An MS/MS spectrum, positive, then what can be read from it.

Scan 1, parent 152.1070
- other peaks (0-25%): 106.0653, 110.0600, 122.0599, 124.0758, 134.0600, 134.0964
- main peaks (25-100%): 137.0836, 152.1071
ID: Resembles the [M+H]+ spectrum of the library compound (CCNc1ccc(O)cc1, m/z 138.0913); the precursor differs by +CH2. That gives C9H13NO ([M+H]+). Likely change: one more CH2 (methylated form or homolog). Treat the relationship as a lead only. RT 1.1 min.

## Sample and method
Organism or sample type: Homo sapiens
Mass spectrometer: Q Exactive
Sample: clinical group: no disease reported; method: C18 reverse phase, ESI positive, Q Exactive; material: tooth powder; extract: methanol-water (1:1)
Data set: phase2 1000 teeth
